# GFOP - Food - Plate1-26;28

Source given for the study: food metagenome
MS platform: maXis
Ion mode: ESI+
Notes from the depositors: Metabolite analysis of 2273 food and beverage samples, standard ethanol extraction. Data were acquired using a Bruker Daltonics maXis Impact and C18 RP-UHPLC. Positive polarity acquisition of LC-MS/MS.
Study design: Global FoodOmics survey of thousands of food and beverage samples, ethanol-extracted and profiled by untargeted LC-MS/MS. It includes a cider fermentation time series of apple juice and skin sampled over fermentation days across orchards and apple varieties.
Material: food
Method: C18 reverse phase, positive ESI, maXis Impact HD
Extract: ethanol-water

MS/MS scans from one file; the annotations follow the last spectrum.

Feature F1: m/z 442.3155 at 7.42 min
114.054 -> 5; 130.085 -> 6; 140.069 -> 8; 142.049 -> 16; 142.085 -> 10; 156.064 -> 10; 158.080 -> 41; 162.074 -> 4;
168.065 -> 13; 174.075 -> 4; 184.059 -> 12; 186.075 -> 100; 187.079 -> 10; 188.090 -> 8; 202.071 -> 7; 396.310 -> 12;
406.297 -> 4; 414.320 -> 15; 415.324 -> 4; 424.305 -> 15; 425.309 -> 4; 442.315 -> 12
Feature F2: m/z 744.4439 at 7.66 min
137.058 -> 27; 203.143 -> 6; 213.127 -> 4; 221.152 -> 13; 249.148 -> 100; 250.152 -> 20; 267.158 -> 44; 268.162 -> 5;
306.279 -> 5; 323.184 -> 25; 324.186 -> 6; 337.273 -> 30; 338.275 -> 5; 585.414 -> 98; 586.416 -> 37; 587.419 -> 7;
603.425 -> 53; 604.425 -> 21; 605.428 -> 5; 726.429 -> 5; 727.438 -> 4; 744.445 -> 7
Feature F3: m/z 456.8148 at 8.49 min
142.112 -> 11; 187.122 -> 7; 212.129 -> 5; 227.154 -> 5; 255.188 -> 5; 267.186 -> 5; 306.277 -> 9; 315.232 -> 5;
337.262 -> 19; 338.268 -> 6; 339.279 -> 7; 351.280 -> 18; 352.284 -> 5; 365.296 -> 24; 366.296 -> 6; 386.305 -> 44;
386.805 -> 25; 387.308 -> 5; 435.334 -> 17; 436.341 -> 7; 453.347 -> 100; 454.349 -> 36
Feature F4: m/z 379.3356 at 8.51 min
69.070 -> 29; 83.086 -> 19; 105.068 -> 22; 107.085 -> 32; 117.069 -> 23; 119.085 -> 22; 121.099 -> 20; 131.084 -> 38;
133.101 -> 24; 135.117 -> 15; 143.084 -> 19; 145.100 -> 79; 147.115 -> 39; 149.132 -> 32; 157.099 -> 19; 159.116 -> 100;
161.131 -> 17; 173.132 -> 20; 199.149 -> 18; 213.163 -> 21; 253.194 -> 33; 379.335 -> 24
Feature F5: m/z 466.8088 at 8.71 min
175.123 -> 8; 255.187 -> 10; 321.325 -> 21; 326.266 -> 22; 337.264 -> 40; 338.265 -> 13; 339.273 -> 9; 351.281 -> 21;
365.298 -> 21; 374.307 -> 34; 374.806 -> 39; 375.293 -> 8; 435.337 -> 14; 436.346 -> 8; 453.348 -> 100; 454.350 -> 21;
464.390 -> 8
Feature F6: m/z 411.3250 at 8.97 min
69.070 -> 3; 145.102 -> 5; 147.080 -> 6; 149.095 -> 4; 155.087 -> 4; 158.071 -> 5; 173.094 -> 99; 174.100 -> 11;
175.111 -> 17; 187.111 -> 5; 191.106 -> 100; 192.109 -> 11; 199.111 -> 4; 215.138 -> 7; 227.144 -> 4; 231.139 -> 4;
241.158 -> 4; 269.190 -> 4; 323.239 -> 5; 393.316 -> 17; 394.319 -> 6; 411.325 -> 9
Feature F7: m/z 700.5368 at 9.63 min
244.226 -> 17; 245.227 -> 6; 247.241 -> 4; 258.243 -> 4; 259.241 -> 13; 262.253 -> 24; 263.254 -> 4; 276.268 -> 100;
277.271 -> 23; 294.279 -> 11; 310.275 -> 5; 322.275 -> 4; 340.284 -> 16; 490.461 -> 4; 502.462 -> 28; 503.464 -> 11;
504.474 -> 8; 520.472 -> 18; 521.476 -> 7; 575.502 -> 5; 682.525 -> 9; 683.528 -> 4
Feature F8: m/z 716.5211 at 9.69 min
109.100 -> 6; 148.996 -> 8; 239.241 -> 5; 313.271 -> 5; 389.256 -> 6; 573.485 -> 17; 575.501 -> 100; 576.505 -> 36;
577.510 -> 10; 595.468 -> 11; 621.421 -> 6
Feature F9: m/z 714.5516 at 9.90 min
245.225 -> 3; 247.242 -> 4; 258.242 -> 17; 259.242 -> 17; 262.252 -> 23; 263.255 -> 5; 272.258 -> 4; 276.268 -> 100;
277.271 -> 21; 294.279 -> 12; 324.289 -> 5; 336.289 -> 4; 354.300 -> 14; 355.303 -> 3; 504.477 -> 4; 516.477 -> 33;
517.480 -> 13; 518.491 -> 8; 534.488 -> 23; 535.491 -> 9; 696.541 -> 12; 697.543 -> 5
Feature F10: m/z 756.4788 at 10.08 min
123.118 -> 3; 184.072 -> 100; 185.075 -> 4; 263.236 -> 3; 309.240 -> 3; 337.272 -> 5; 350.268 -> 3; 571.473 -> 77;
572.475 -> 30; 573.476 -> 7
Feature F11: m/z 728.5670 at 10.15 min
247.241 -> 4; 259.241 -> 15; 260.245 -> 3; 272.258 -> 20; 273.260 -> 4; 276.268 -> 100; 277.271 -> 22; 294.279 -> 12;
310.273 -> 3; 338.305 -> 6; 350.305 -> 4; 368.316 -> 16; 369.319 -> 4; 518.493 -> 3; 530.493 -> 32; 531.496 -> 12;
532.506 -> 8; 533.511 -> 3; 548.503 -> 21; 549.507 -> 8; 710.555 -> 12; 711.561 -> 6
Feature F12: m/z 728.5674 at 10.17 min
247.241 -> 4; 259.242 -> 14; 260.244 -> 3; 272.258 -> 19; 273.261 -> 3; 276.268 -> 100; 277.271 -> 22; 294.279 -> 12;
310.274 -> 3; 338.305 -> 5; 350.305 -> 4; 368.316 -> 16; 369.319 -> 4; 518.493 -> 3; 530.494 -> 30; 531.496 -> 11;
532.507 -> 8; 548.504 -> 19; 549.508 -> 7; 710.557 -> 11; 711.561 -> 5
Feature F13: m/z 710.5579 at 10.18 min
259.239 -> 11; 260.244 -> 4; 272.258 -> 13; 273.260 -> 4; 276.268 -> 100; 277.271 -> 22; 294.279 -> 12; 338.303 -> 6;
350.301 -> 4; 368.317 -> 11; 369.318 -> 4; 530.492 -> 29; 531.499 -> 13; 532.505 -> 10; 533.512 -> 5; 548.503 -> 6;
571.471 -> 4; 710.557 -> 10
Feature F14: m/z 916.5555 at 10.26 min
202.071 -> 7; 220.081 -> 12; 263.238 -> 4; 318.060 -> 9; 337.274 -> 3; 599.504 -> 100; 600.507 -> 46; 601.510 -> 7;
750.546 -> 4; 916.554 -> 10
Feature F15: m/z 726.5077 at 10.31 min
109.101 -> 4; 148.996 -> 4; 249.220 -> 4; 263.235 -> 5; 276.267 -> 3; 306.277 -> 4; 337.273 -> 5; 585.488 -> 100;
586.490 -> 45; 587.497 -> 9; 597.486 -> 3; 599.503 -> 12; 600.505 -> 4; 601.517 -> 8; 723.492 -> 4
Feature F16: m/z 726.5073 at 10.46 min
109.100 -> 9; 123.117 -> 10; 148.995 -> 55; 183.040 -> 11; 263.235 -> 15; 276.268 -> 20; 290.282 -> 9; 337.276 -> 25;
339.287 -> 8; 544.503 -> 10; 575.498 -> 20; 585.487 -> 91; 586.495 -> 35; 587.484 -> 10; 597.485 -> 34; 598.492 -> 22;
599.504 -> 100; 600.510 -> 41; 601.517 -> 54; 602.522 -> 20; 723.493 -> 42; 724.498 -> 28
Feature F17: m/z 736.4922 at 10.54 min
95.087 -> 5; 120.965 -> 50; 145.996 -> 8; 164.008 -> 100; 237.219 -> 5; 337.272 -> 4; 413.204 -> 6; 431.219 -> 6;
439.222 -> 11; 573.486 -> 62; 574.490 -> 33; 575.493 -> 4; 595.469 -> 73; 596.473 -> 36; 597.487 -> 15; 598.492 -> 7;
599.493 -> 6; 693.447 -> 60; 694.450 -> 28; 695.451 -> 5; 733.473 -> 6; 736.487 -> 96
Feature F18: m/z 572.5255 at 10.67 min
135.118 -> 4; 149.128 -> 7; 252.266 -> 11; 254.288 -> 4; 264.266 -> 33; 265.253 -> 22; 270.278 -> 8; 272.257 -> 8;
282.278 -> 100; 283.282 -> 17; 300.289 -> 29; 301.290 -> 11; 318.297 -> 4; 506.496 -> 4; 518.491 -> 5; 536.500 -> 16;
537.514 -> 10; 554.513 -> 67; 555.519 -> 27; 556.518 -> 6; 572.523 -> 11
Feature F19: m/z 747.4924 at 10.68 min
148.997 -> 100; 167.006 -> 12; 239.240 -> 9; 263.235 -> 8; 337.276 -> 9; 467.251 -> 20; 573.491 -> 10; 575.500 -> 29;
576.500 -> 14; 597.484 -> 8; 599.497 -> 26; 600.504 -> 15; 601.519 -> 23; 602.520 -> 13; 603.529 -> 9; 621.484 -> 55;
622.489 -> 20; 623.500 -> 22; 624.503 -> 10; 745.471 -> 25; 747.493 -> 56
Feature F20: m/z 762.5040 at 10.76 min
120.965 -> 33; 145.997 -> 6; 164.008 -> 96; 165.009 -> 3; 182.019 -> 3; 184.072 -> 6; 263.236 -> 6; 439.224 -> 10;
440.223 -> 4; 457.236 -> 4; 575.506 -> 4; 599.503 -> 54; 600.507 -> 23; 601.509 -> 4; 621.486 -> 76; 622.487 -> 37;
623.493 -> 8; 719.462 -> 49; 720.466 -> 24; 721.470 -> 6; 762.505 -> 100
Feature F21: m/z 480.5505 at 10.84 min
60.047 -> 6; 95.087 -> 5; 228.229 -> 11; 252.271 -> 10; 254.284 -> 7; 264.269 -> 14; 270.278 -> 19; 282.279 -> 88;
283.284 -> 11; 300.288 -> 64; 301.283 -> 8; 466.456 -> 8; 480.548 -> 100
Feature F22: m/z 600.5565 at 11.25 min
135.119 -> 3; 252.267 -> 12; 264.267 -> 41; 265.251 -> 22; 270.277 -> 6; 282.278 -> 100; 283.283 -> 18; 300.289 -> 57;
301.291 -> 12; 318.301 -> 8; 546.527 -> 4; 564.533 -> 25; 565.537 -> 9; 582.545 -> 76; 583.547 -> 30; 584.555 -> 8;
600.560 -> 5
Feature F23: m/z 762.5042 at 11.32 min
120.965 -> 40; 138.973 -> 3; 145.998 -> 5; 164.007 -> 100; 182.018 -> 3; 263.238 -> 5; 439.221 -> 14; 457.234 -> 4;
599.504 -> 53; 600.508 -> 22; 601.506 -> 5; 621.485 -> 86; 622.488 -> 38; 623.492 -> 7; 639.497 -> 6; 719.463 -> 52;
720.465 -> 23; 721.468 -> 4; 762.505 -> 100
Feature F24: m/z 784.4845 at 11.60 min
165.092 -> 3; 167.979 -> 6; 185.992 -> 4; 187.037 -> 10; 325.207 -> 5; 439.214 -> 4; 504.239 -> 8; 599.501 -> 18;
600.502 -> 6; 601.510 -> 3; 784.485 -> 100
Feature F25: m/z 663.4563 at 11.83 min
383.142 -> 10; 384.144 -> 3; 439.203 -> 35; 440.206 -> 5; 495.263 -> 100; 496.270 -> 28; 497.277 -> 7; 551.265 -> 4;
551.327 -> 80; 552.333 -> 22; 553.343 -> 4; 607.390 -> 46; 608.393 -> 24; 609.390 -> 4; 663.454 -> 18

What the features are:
F1 (442.3155): Ion formula probably C24H44NO6+.
Peak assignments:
114.054 C5H8NO2+
130.085 C6H12NO2+
140.069 C7H10NO2+
142.049 C6H8NO3+
142.085 C7H12NO2+
156.064 C7H10NO3+
158.080 C7H12NO3+
168.065 C8H10NO3+
184.059 C8H10NO4+
186.075 C8H12NO4+
188.090 C8H14NO4+
202.071 C8H12NO5+
396.310 C23H42NO4+ (CH2O2 lost)
406.297 C24H40NO4+ (2 H2O lost)
414.320 C23H44NO5+ (CO lost)
424.305 C24H42NO5+ (H2O lost)
442.315 precursor
F2 (744.4439): No annotation.
F3 (456.8148): Unassigned.
F4 (379.3356): Composition C28H43+; not identified further. Class: Steroids and steroid derivatives.
Peak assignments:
69.070 C5H9+
83.086 C6H11+
105.068 C8H9+
107.085 C8H11+
117.069 C9H9+
119.085 C9H11+
121.099 C9H13+
131.084 C10H11+
133.101 C10H13+
135.117 C10H15+
143.084 C11H11+
145.100 C11H13+
147.115 C11H15+
149.132 C11H17+
157.099 C12H13+
159.116 C12H15+
161.131 C12H17+
173.132 C13H17+
199.149 C15H19+ (C13H24 lost)
213.163 C16H21+ (C12H22 lost)
253.194 C19H25+ (C9H18 lost)
379.335 precursor
F5 (466.8088): No annotation.
F6 (411.3250): Ion C28H43O2+, likely [M+H]+ of C28H42O2; structure open. Class: Steroids and steroid derivatives.
Peak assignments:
145.102 C11H13+
147.080 C10H11O+
149.095 C10H13O+
173.094 C12H13O+
175.111 C12H15O+
187.111 C13H15O+
191.106 C12H15O2+
269.190 C19H25O+ (C9H18O lost)
393.316 C28H41O+ (H2O lost)
411.325 precursor
Ranked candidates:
C=C(CCC(C)C1CCC2C3=C(CCC21C)C1(C)CCC(O)CC1=CC3=O)C(C)C as [M+H]+ (in silico): 18%
Ergosterol peroxide, CC(C)C(C)C=CC(C)C1CCC2C1(C)CCC1C23C=CC2(CC(O)CCC12C)OO3 as [M+H-H2O]+: 13%
not listed: 69%
F7 (700.5368): [M+H]+ of HexCer 33:2;O3, C39H73NO9.
Peak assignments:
244.226 C14H30NO2+
259.241 C19H31+
262.253 C18H32N+
276.268 C19H34N+
294.279 C19H36NO+
310.275 C19H36NO2+
340.284 C20H38NO3+
502.462 C33H60NO2+ (C6H14O7 lost)
504.474 C33H62NO2+ (C6H12O7 lost)
520.472 C33H62NO3+ (C6H12O6 lost)
575.502 C37H67O4+ (C2H7NO5 lost)
682.525 C39H72NO8+ (H2O lost)
F8 (716.5211): Fragments are those of a phosphatidylethanolamine. Mass fits PE 34:2, C39H74NO8P, as [M+H]+.
Peak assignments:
109.100 C8H13+
313.271 C19H37O3+
573.485 C37H65O4+ (C2H10NO4P lost)
575.501 C37H67O4+ (C2H8NO4P lost)
595.468 C32H68O7P+ (C7H7NO lost)
621.421 C36H62O6P+ (C3H13NO2 lost)
F9 (714.5516): Ion C40H76NO9+, likely [M+H]+ of C40H75NO9; structure open. Class: Sphingolipids.
Peak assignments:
258.242 C15H32NO2+
259.242 C19H31+
262.252 C18H32N+
276.268 C19H34N+
294.279 C19H36NO+
324.289 C20H38NO2+
336.289 C21H38NO2+
354.300 C21H40NO3+
516.477 C34H62NO2+ (C6H14O7 lost)
518.491 C34H64NO2+ (C6H12O7 lost)
534.488 C34H64NO3+ (C6H12O6 lost)
696.541 C40H74NO8+ (H2O lost)
F10 (756.4788): [M+H]+ of PS 34:4, C40H70NO10P (rule-based lipid annotation). Sum composition; the individual chains are not resolved.
Peak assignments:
337.272 C21H37O3+
571.473 C37H63O4+ (C3H8NO6P lost)
F11 (728.5670): [M+H]+ of HexCer 35:2;O3, C41H77NO9.
Peak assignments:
247.241 C18H31+
259.241 C19H31+
272.258 C16H34NO2+
276.268 C19H34N+
294.279 C19H36NO+
338.305 C21H40NO2+
350.305 C22H40NO2+
368.316 C22H42NO3+
530.493 C35H64NO2+ (C6H14O7 lost)
532.506 C35H66NO2+ (C6H12O7 lost)
548.503 C35H66NO3+ (C6H12O6 lost)
710.555 C41H76NO8+ (H2O lost)
F12 (728.5674): [M+H]+ of HexCer 35:2;O3, C41H77NO9.
Peak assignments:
259.242 C19H31+
272.258 C16H34NO2+
276.268 C19H34N+
294.279 C19H36NO+
338.305 C21H40NO2+
368.316 C22H42NO3+
530.494 C35H64NO2+ (C6H14O7 lost)
532.507 C35H66NO2+ (C6H12O7 lost)
548.504 C35H66NO3+ (C6H12O6 lost)
710.557 C41H76NO8+ (H2O lost)
F13 (710.5579): Composition C41H76NO8+; not identified further. Class: Sphingolipids.
Peak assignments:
259.239 C19H31+
272.258 C16H34NO2+
276.268 C19H34N+
294.279 C19H36NO+
338.303 C21H40NO2+
368.317 C22H42NO3+
530.492 C35H64NO2+ (C6H12O6 lost)
531.499 C32H67O5+ (C9H9NO3 lost)
532.505 C35H66NO2+ (C6H10O6 lost)
548.503 C35H66NO3+ (C6H10O5 lost)
710.557 precursor
F14 (916.5555): No confident match or formula.
F15 (726.5077): [M+H]+ of PE 35:4, C40H72NO8P (rule-based lipid annotation).
Peak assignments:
249.220 C17H29O+
263.235 C18H31O+
306.277 C20H36NO+
337.273 C21H37O3+
585.488 C38H65O4+ (C2H8NO4P lost)
599.503 C39H67O4+ (CH6NO4P lost)
601.517 C39H69O4+ (CH4NO4P lost)
F16 (726.5073): Composition C40H73NO8P+; not identified further. Class: Glycerophospholipids.
Peak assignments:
109.100 C8H13+
123.117 C9H15+
183.040 C5H12O5P+
263.235 C18H31O+
276.268 C19H34N+
290.282 C20H36N+
339.287 C21H39O3+
585.487 C38H65O4+ (C2H8NO4P lost)
586.495 C34H69NO4P+ (C6H4O4 lost)
598.492 C35H69NO4P+ (C5H4O4 lost)
599.504 C39H67O4+ (CH6NO4P lost)
601.517 C39H69O4+ (CH4NO4P lost)
F17 (736.4922): Ion C39H72NNaO8P+, likely [M+Na]+ of C39H72NO8P; structure open. Class: Glycerophospholipids.
Peak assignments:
95.087 C7H11+
145.996 C2H6NNaO3P+
164.008 C2H8NNaO4P+
693.447 C37H67NaO8P+ (C2H5N lost)
736.487 precursor
F18 (572.5255): Ion C34H70NO5+, likely [M+H]+ of C34H69NO5; structure open.
Peak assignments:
135.118 C10H15+
252.266 C17H34N+
264.266 C18H34N+
265.253 C18H33O+
270.278 C17H36NO+
272.257 C16H34NO2+
282.278 C18H36NO+
300.289 C18H38NO2+
318.297 C18H40NO3+
518.491 C34H64NO2+ (3 H2O lost)
536.500 C34H66NO3+ (2 H2O lost)
554.513 C34H68NO4+ (H2O lost)
572.523 precursor
F19 (747.4924): Ion C41H73NaO8P+, likely [M+Na]+ of C41H73O8P; structure open. Class: Glycerophospholipids.
Peak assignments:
148.997 C2H7NaO4P+
167.006 C2H9NaO5P+
337.276 C21H37O3+
623.500 C39H68NaO4+ (C2H5O4P lost)
747.493 precursor
Ranked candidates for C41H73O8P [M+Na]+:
CCCCCC=CCC=CCCCCCCCC(=O)OCC(COP(=O)(O)OCC)OC(=O)CCCCCCCC=CCC=CCCCCC: 30%
CCCC=CCC=CCCCCCCCC(=O)OCC(COP(=O)(O)OCC)OC(=O)CCCCCCCCCC=CCC=CCCCCC: 7%
CCCCC=CCC=CCCCCCCCC(=O)OCC(COP(=O)(O)OCC)OC(=O)CCCCCCCC=CCC=CCCCCCC: 3%
not listed: 60%
F20 (762.5040): Composition C41H74NNaO8P+; not identified further. Class: Glycerophospholipids.
Peak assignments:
145.997 C2H6NNaO3P+
164.008 C2H8NNaO4P+
263.236 C18H31O+
457.236 C23H38O7P+
719.462 C39H69NaO8P+ (C2H5N lost)
762.505 precursor
F21 (480.5505): No annotation.
F22 (600.5565): Composition C36H74NO5+; not identified further.
Peak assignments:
252.267 C17H34N+
264.267 C18H34N+
265.251 C18H33O+
270.277 C17H36NO+
282.278 C18H36NO+
300.289 C18H38NO2+
318.301 C18H40NO3+
546.527 C36H68NO2+ (3 H2O lost)
564.533 C36H70NO3+ (2 H2O lost)
582.545 C36H72NO4+ (H2O lost)
600.560 precursor
F23 (762.5042): Ion C41H74NNaO8P+, likely [M+Na]+ of C41H74NO8P; structure open. Class: Glycerophospholipids.
Peak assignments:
145.998 C2H6NNaO3P+
164.007 C2H8NNaO4P+
263.238 C18H31O+
719.463 C39H69NaO8P+ (C2H5N lost)
762.505 precursor
F24 (784.4845): No annotation.
F25 (663.4563): [M+H]+, C42H63O4P, CC(C)(C)c1cc(C(C)(C)C)ccc1OP(=O)(Oc1ccc(C(C)(C)C)cc1C(C)(C)C)Oc1ccc(C(C)(C)C)cc1C(C)(C)C, Tris(2,4-di-tert-butylphenyl)phosphate [level 2]. Belongs to Organic phosphoric acids and derivatives.
Peak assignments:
383.142 C22H24O4P+
439.203 C26H32O4P+
495.263 C30H40O4P+ (C12H24 lost)
497.277 C30H42O4P+ (C12H22 lost)
551.327 C34H48O4P+ (C8H16 lost)
607.390 C38H56O4P+ (C4H8 lost)
663.454 precursor
